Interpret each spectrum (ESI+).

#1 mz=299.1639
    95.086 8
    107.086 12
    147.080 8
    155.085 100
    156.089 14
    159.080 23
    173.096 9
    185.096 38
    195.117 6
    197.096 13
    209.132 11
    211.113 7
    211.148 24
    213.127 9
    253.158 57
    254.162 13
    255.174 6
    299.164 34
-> Ion formula C19H23O3+; adduct and structure open. Observed at 6.0 min.
Assigned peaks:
  m/z 95.086 C7H11+
  m/z 107.086 C8H11+
  m/z 155.085 C12H11+
  m/z 159.080 C11H11O+
  m/z 173.096 C12H13O+
  m/z 185.096 C13H13O+
  m/z 195.117 C15H15+
  m/z 197.096 C14H13O+
  m/z 209.132 C16H17+ loss of C3H6O3
  m/z 211.113 C15H15O+ loss of C4H8O2
  m/z 211.148 C16H19+ loss of C3H4O3
  m/z 213.127 C15H17O+ loss of C4H6O2
  m/z 253.158 C18H21O+ loss of CH2O2
  m/z 255.174 C18H23O+ loss of CO2
  m/z 299.164 C19H23O3+ precursor

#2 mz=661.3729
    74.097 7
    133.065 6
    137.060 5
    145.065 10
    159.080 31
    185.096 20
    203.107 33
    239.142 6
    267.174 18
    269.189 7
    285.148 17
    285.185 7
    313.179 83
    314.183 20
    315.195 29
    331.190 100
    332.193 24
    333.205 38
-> Ion formula C40H53O8+; adduct and structure open. Observed at 6.0 min.
Assigned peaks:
  m/z 133.065 C9H9O+
  m/z 137.060 C8H9O2+
  m/z 145.065 C10H9O+
  m/z 159.080 C11H11O+
  m/z 185.096 C13H13O+
  m/z 203.107 C13H15O2+
  m/z 239.142 C17H19O+
  m/z 267.174 C19H23O+
  m/z 269.189 C19H25O+
  m/z 285.148 C18H21O3+
  m/z 285.185 C19H25O2+
  m/z 313.179 C20H25O3+
  m/z 331.190 C20H27O4+

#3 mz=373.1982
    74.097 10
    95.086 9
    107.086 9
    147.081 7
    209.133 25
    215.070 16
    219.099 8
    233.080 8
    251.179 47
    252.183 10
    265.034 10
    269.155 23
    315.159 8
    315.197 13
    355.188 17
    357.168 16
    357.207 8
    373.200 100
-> Likely formula C20H30O5 ([M+Na]+, ion C20H30NaO5+). Observed at 6.0 min.
Assigned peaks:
  m/z 95.086 C7H11+
  m/z 107.086 C8H11+
  m/z 219.099 C11H16NaO3+
  m/z 233.080 C13H13O4+
  m/z 251.179 C19H23+
  m/z 269.155 C18H21O2+
  m/z 355.188 C20H28NaO4+ loss of H2O
  m/z 357.168 C19H26NaO5+ loss of CH4
  m/z 373.200 C20H30NaO5+ precursor

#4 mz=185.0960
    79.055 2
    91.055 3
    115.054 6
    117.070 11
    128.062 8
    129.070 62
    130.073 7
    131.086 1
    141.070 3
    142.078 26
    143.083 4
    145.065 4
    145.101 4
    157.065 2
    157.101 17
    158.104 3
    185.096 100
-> Ion formula C13H13O+; adduct and structure open. Observed at 6.0 min.
Assigned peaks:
  m/z 91.055 C7H7+ loss of C6H6O
  m/z 115.054 C9H7+ loss of C4H6O
  m/z 117.070 C9H9+ loss of C4H4O
  m/z 128.062 C10H8+•
  m/z 129.070 C10H9+ loss of C3H4O
  m/z 141.070 C11H9+ loss of C2H4O
  m/z 142.078 C11H10+•
  m/z 145.065 C10H9O+ loss of C3H4
  m/z 185.096 C13H13O+ precursor

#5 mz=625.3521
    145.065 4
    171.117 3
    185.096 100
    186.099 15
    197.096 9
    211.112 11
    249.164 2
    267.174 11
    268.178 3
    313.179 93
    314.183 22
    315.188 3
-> Ion formula C40H49O6+; adduct and structure open. Observed at 6.0 min.
Assigned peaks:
  m/z 185.096 C13H13O+
  m/z 197.096 C14H13O+
  m/z 211.112 C15H15O+
  m/z 267.174 C19H23O+
  m/z 313.179 C20H25O3+

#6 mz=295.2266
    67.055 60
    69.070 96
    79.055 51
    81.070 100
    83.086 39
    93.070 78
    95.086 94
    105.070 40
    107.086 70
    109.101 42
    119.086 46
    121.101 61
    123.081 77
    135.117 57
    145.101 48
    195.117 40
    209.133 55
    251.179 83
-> Ion formula C18H31O3+; adduct and structure open. Observed at 6.0 min.
Assigned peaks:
  m/z 67.055 C5H7+
  m/z 69.070 C5H9+
  m/z 79.055 C6H7+
  m/z 81.070 C6H9+
  m/z 83.086 C6H11+
  m/z 93.070 C7H9+
  m/z 95.086 C7H11+
  m/z 105.070 C8H9+
  m/z 107.086 C8H11+
  m/z 109.101 C8H13+
  m/z 119.086 C9H11+
  m/z 123.081 C8H11O+

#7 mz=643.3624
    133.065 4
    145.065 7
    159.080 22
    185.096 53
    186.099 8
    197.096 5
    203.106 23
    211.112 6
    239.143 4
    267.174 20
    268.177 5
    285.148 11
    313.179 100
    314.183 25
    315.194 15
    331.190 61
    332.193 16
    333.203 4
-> Ion formula C40H51O7+; adduct and structure open. This ion alone may not settle the call. Observed at 6.0 min.
Assigned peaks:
  m/z 133.065 C9H9O+
  m/z 145.065 C10H9O+
  m/z 159.080 C11H11O+
  m/z 185.096 C13H13O+
  m/z 197.096 C14H13O+
  m/z 203.106 C13H15O2+
  m/z 211.112 C15H15O+
  m/z 239.143 C17H19O+
  m/z 267.174 C19H23O+
  m/z 285.148 C18H21O3+
  m/z 313.179 C20H25O3+
  m/z 331.190 C20H27O4+

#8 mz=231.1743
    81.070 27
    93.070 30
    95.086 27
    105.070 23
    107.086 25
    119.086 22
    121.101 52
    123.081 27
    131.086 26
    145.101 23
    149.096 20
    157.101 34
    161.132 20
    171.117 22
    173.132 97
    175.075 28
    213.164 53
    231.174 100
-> Ion formula C16H23O+; adduct and structure open. Observed at 5.9 min.
Assigned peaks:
  m/z 81.070 C6H9+
  m/z 93.070 C7H9+
  m/z 95.086 C7H11+
  m/z 105.070 C8H9+
  m/z 107.086 C8H11+
  m/z 119.086 C9H11+
  m/z 123.081 C8H11O+
  m/z 161.132 C12H17+ loss of C4H6O
  m/z 213.164 C16H21+ loss of H2O
  m/z 231.174 C16H23O+ precursor

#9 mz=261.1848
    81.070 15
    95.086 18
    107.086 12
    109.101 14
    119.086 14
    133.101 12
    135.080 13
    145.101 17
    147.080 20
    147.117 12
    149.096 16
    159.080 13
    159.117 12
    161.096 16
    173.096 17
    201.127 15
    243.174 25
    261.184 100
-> Likely formula C17H24O2 ([M+H]+, ion C17H25O2+). Observed at 5.9 min.
Assigned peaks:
  m/z 81.070 C6H9+
  m/z 95.086 C7H11+
  m/z 107.086 C8H11+
  m/z 109.101 C8H13+
  m/z 119.086 C9H11+
  m/z 135.080 C9H11O+
  m/z 159.080 C11H11O+
  m/z 161.096 C11H13O+
  m/z 173.096 C12H13O+ loss of C5H12O
  m/z 201.127 C14H17O+ loss of C3H8O
  m/z 243.174 C17H23O+ loss of H2O
  m/z 261.184 C17H25O2+ precursor

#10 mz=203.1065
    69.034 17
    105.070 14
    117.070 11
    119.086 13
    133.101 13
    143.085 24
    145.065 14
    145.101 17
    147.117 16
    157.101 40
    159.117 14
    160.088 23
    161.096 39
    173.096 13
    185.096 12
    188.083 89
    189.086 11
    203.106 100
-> Ion formula C13H15O2+; adduct and structure open. Observed at 6.0 min.
Assigned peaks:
  m/z 69.034 C4H5O+
  m/z 105.070 C8H9+ loss of C5H6O2
  m/z 117.070 C9H9+ loss of C4H6O2
  m/z 119.086 C9H11+ loss of C4H4O2
  m/z 143.085 C11H11+ loss of C2H4O2
  m/z 145.065 C10H9O+ loss of C3H6O
  m/z 160.088 C11H12O+•
  m/z 161.096 C11H13O+ loss of C2H2O
  m/z 173.096 C12H13O+ loss of CH2O
  m/z 185.096 C13H13O+ loss of H2O
  m/z 188.083 C12H12O2+•
  m/z 203.106 C13H15O2+ precursor

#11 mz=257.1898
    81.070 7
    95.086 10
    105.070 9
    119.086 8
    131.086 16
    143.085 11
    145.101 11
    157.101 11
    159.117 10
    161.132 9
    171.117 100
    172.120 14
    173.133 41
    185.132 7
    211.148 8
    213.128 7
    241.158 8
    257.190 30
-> Ion formula C18H25O+; adduct and structure open. Observed at 5.9 min.
Assigned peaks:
  m/z 81.070 C6H9+
  m/z 95.086 C7H11+
  m/z 105.070 C8H9+
  m/z 119.086 C9H11+
  m/z 143.085 C11H11+
  m/z 161.132 C12H17+ loss of C6H8O
  m/z 185.132 C14H17+ loss of C4H8O
  m/z 211.148 C16H19+ loss of C2H6O
  m/z 213.128 C15H17O+ loss of C3H8
  m/z 241.158 C17H21O+ loss of CH4
  m/z 257.190 C18H25O+ precursor

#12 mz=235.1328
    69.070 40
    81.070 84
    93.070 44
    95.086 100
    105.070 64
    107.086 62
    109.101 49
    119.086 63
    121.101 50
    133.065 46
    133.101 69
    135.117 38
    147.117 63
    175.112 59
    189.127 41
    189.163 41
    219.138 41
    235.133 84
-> Ion formula C14H19O3+; adduct and structure open. Observed at 5.9 min.
Assigned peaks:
  m/z 69.070 C5H9+
  m/z 81.070 C6H9+
  m/z 93.070 C7H9+
  m/z 95.086 C7H11+
  m/z 105.070 C8H9+
  m/z 107.086 C8H11+
  m/z 109.101 C8H13+
  m/z 119.086 C9H11+
  m/z 133.065 C9H9O+
  m/z 175.112 C12H15O+ loss of C2H4O2
  m/z 189.127 C13H17O+ loss of CH2O2
  m/z 235.133 C14H19O3+ precursor

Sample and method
Source given for the study: environmental samples
Instrument: Q Exactive HF
Preparation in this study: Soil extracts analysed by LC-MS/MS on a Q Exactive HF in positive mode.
This injection: method: positive mode LC-MS/MS, Q Exactive HF; material: forest soil; setting: forest
Project: Tuebingen Forest Soil Meta-Metabolome
Keywords: Soil, Meta-Metabolome
